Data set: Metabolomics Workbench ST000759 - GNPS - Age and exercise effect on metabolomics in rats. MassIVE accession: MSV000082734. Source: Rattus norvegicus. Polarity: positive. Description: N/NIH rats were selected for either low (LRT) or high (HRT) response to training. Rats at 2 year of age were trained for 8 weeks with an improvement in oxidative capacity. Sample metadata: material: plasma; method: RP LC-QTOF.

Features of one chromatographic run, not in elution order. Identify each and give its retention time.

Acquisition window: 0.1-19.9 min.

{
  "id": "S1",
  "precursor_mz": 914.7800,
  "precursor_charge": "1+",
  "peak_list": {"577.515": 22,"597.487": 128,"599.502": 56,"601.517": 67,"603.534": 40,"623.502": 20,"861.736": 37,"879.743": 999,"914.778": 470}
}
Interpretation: Ion C57H104NO7+, likely [M+NH4]+ of C57H100O7; structure open. Likely class: Glycerolipids. RT 9.1 min.
Fragment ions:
- 914.778: precursor
- 879.743: C57H99O6+ (loss of H2O + NH3)
- 601.517: C39H69O4+
- 599.502: C39H67O4+
- 597.487: C39H65O4+

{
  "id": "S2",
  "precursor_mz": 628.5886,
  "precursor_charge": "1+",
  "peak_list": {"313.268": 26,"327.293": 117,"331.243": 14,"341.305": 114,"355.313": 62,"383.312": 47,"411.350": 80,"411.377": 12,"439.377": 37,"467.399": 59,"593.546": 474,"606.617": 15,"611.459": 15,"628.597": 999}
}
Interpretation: Precursor ion composition C38H78NO5+; no structure assigned. RT 8.6 min.
Fragment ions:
- 341.305: C21H41O3+
- 327.293: C23H37N+•

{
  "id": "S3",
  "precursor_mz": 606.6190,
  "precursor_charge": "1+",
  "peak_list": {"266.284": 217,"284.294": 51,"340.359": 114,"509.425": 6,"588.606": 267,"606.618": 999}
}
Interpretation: Composition C40H80NO2+; not identified further. Likely class: Sphingolipids. RT 8.6 min.
Fragment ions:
- 606.618: precursor
- 588.606: C40H78NO+ (loss of H2O)
- 340.359: C22H46NO+
- 284.294: C18H38NO+
- 266.284: C18H36N+

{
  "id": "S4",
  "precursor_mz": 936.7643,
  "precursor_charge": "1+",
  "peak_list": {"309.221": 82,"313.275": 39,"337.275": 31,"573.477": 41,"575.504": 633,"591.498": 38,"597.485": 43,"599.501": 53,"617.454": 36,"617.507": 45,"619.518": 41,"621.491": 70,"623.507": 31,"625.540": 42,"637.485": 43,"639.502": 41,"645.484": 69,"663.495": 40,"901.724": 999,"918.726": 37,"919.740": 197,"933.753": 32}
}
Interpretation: Composition C57H103NNaO7+; not identified further. Another ion of the same compound would help confirm this. RT 9.1 min.
Fragment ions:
- 919.740: C57H100NaO7+ (loss of NH3)
- 663.495: C41H68NaO5+
- 639.502: C41H67O5+
- 637.485: C39H66NaO5+
- 621.491: C39H66NaO4+
- 599.501: C37H68NaO4+
- 597.485: C37H66NaO4+

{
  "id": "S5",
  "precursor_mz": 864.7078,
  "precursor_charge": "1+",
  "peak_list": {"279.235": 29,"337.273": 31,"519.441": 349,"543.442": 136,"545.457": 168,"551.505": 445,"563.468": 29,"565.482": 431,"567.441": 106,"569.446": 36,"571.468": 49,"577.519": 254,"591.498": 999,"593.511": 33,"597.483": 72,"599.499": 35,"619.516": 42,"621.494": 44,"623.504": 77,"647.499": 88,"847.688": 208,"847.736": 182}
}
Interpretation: Best ion formula, uncertain: C55H94NO6+. RT 9.5 min.
Fragment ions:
- 847.688: C55H91O6+ (loss of NH3)
- 623.504: C41H67O4+
- 621.494: C41H65O4+
- 591.498: C37H67O5+
- 577.519: C37H69O4+
- 567.441: C37H59O4+
- 565.482: C35H65O5+
- 551.505: C35H67O4+
- 545.457: C35H61O4+
- 543.442: C35H59O4+
- 519.441: C33H59O4+

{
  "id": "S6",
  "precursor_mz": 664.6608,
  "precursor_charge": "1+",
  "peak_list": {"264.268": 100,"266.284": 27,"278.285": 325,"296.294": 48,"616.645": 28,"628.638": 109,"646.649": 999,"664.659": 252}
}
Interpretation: Ion C43H86NO3+, likely [M+H]+ of C43H85NO3; structure open. Likely class: Sphingolipids. RT 9.0 min.
Fragment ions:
- 664.659: precursor
- 646.649: C43H84NO2+ (loss of H2O)
- 628.638: C43H82NO+ (loss of 2 H2O)
- 296.294: C19H38NO+
- 278.285: C19H36N+
- 264.268: C18H34N+

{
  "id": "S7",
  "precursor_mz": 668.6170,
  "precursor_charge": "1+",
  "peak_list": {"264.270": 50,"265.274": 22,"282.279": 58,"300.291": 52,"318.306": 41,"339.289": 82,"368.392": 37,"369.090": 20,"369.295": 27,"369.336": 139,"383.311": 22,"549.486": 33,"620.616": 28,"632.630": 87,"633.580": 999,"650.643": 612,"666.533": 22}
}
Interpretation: Ion C41H82NO5+, likely [M+NH4]+ of C41H78O5; structure open. Likely class: Glycerolipids. RT 8.6 min.
Fragment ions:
- 633.580: C41H77O4+ (loss of H2O + NH3)
- 369.336: C23H45O3+
- 339.289: C21H39O3+
- 300.291: C18H38NO2+
- 282.279: C18H36NO+
- 264.270: C18H34N+

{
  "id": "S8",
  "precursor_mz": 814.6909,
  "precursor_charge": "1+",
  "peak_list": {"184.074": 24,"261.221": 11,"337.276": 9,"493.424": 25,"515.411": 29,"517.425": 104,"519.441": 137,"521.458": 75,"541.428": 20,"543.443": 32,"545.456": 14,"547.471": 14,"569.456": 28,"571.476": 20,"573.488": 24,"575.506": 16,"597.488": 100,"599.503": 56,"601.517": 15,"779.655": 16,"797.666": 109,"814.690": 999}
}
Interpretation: [M+NH4]+ of TG 48:5, C51H88O6 (rule-based lipid annotation). RT 9.5 min.
Fragment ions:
- 814.690: precursor
- 797.666: C51H89O6+ (loss of NH3)
- 779.655: C51H87O5+ (loss of H2O + NH3)
- 601.517: C39H69O4+
- 599.503: C39H67O4+
- 597.488: C39H65O4+
- 575.506: C37H67O4+
- 573.488: C37H65O4+
- 571.476: C37H63O4+
- 569.456: C37H61O4+
- 547.471: C35H63O4+
- 545.456: C35H61O4+
- 543.443: C35H59O4+
- 541.428: C35H57O4+
- 521.458: C33H61O4+
- 519.441: C33H59O4+
- 517.425: C33H57O4+
- 515.411: C33H55O4+
- 493.424: C31H57O4+
- 337.276: C21H37O3+
- 261.221: C18H29O+

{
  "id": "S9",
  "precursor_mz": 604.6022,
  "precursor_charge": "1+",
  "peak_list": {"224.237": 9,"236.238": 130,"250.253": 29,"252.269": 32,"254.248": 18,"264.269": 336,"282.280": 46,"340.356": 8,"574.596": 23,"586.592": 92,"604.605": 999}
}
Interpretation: Composition C40H78NO2+; not identified further. Likely class: Sphingolipids. RT 8.5 min.
Fragment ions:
- 604.605: precursor
- 586.592: C40H76NO+ (loss of H2O)
- 574.596: C39H76NO+ (loss of CH2O)
- 282.280: C18H36NO+
- 264.269: C18H34N+
- 254.248: C16H32NO+
- 252.269: C17H34N+
- 250.253: C17H32N+
- 236.238: C16H30N+

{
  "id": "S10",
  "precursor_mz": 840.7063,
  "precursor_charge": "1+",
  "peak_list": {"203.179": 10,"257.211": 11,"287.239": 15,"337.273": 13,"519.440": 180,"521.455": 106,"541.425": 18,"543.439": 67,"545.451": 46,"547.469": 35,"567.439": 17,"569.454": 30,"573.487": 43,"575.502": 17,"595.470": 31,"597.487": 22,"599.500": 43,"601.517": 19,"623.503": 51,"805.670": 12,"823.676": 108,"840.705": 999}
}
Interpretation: Composition C53H94NO6+; not identified further. Likely class: Glycerolipids. RT 9.6 min.
Fragment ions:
- 840.705: precursor
- 805.670: C53H89O5+ (loss of H2O + NH3)
- 623.503: C41H67O4+
- 601.517: C39H69O4+
- 597.487: C39H65O4+
- 595.470: C39H63O4+
- 575.502: C37H67O4+
- 573.487: C37H65O4+
- 569.454: C37H61O4+
- 567.439: C37H59O4+
- 543.439: C35H59O4+
- 541.425: C35H57O4+
- 521.455: C33H61O4+
- 519.440: C33H59O4+
- 337.273: C21H37O3+
- 287.239: C20H31O+
- 257.211: C15H29O3+
- 203.179: C15H23+

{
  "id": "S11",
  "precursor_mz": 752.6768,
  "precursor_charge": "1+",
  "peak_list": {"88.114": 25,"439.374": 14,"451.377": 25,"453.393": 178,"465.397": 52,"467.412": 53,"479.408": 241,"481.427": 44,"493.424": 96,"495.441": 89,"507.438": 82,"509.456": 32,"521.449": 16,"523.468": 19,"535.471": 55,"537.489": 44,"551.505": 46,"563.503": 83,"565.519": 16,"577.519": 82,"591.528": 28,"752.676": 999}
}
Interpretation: Composition C46H90NO6+; not identified further. Likely class: Glycerolipids. RT 9.7 min.
Fragment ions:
- 752.676: precursor
- 577.519: C37H69O4+
- 565.519: C36H69O4+
- 563.503: C36H67O4+
- 551.505: C35H67O4+
- 537.489: C34H65O4+
- 535.471: C34H63O4+
- 509.456: C32H61O4+
- 495.441: C31H59O4+
- 493.424: C31H57O4+
- 481.427: C30H57O4+
- 479.408: C30H55O4+
- 467.412: C29H55O4+
- 465.397: C29H53O4+
- 453.393: C28H53O4+
- 451.377: C28H51O4+

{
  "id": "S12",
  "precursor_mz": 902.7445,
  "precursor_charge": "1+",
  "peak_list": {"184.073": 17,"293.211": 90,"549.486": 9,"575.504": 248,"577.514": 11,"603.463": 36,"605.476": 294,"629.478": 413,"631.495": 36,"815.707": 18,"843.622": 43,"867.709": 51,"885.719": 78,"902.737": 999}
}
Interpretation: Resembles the [M+NH4]+ spectrum of TG 52:5 (m/z 870.7545); the precursor differs by +O2. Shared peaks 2, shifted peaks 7. That gives C55H96O8 ([M+NH4]+). Most simply two more oxygens, position undetermined. The link is tentative. RT 8.7 min.
Fragment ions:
- 902.737: precursor
- 885.719: C55H97O8+ (loss of NH3)
- 867.709: C55H95O7+ (loss of H2O + NH3)
- 629.478: C39H65O6+
- 605.476: C37H65O6+
- 603.463: C37H63O6+
- 575.504: C37H67O4+
- 293.211: C18H29O3+

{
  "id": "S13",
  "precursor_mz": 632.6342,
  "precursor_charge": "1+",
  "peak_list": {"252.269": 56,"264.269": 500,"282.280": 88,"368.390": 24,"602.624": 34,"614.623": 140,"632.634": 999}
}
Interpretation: Composition C42H82NO2+; not identified further. Likely class: Sphingolipids. RT 8.9 min.
Fragment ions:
- 632.634: precursor
- 614.623: C42H80NO+ (loss of H2O)
- 602.624: C41H80NO+ (loss of CH2O)
- 368.390: C24H50NO+
- 282.280: C18H36NO+
- 264.269: C18H34N+
- 252.269: C17H34N+

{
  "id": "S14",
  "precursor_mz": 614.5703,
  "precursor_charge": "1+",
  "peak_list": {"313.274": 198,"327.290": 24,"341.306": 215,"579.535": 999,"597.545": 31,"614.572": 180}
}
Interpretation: Fragments are those of a diacylglycerol. Mass fits DG 16:0_18:0, C37H72O5, as [M+NH4]+. RT 8.4 min.
Fragment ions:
- 614.572: precursor
- 579.535: C37H71O4+ (loss of H2O + NH3)
- 341.306: C21H41O3+
- 313.274: C19H37O3+

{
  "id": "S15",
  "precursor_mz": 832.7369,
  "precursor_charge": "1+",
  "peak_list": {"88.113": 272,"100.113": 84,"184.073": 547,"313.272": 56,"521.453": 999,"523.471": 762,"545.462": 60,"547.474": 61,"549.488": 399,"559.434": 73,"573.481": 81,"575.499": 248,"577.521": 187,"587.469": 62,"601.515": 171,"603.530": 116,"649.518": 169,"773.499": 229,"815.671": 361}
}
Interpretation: Level 4: C52H98NO6+. RT 9.4 min.
Fragment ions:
- 577.521: C37H69O4+
- 549.488: C35H65O4+
- 547.474: C35H63O4+
- 523.471: C33H63O4+
- 184.073: C9H12O4+•
- 100.113: C6H14N+
- 88.113: C5H14N+

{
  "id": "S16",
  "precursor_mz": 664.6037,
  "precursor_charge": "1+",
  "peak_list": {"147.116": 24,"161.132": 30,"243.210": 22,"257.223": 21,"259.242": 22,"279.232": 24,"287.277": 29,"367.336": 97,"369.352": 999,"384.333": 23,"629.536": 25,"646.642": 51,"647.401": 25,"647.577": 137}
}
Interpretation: cholesteryl ester; CE 18:3; C45H74O2; [M+NH4]+. RT 9.2 min.
Fragment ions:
- 647.577: C45H75O2+ (loss of NH3)
- 369.352: C27H45+
- 367.336: C27H43+

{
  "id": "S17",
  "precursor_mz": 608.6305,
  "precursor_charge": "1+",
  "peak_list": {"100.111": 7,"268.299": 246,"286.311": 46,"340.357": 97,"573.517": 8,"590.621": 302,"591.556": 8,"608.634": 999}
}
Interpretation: Ion C40H82NO2+, likely [M+H]+ of C40H81NO2; structure open. Likely class: Fatty Acyls. RT 8.9 min.
Fragment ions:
- 608.634: precursor
- 590.621: C40H80NO+ (loss of H2O)
- 340.357: C22H46NO+
- 286.311: C18H40NO+
- 268.299: C18H38N+
Ranked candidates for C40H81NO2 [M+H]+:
- 0.30 N-[(2S,3R)-3-hydroxyoctadecan-2-yl]docosanamide, CCCCCCCCCCCCCCCCCCCCCC(=O)NC(C)C(O)CCCCCCCCCCCCCCC
- 0.05 CCCCCCCCCCCCCCCCCCCCCC(=O)NC(CO)CCCCCCCCCCCCCCCC (in silico)
- 0.65 other

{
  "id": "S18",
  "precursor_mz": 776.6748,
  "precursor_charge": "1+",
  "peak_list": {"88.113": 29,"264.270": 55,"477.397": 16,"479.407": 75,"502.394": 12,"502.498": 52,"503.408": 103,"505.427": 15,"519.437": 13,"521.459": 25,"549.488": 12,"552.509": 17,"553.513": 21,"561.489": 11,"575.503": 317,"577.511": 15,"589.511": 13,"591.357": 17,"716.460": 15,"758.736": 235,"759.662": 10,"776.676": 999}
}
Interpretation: [M+NH4]+ of TG 45:3, C48H86O6 (rule-based lipid annotation). RT 9.6 min.
Fragment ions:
- 776.676: precursor
- 575.503: C37H67O4+
- 521.459: C33H61O4+
- 505.427: C32H57O4+
- 503.408: C32H55O4+
- 502.498: C34H64NO+
- 477.397: C30H53O4+
- 264.270: C18H34N+
- 88.113: C5H14N+

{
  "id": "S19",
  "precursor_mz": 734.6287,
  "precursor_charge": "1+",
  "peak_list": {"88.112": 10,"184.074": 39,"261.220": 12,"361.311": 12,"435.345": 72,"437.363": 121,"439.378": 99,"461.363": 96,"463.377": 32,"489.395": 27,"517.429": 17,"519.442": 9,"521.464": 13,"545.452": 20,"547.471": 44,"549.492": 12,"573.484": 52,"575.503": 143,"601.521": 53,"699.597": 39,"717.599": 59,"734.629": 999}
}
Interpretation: [M+NH4]+ of TG 42:3, C45H80O6 (rule-based lipid annotation). RT 9.0 min.
Fragment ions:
- 734.629: precursor
- 699.597: C45H79O5+ (loss of H2O + NH3)
- 601.521: C39H69O4+
- 575.503: C37H67O4+
- 549.492: C35H65O4+
- 547.471: C35H63O4+
- 519.442: C33H59O4+
- 517.429: C33H57O4+
- 489.395: C31H53O4+
- 463.377: C29H51O4+
- 461.363: C29H49O4+
- 439.378: C27H51O4+
- 437.363: C27H49O4+
- 435.345: C27H47O4+
- 361.311: C24H41O2+
- 261.220: C18H29O+
- 88.112: C5H14N+

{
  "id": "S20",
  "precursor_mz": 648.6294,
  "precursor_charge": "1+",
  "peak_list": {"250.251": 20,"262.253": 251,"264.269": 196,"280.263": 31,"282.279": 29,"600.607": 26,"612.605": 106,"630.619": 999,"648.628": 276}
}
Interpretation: Composition C42H82NO3+; not identified further. Likely class: Sphingolipids. RT 8.5 min.
Fragment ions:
- 648.628: precursor
- 630.619: C42H80NO2+ (loss of H2O)
- 612.605: C42H78NO+ (loss of 2 H2O)
- 264.269: C18H34N+
- 262.253: C18H32N+

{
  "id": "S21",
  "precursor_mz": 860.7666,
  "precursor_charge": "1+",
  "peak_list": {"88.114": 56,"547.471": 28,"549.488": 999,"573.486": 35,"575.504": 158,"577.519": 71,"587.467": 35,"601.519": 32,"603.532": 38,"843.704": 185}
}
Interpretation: Ion C54H102NO6+, likely [M+NH4]+ of C54H98O6; structure open. Likely class: Glycerolipids. RT 9.7 min.
Fragment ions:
- 577.519: C37H69O4+
- 575.504: C37H67O4+
- 549.488: C35H65O4+
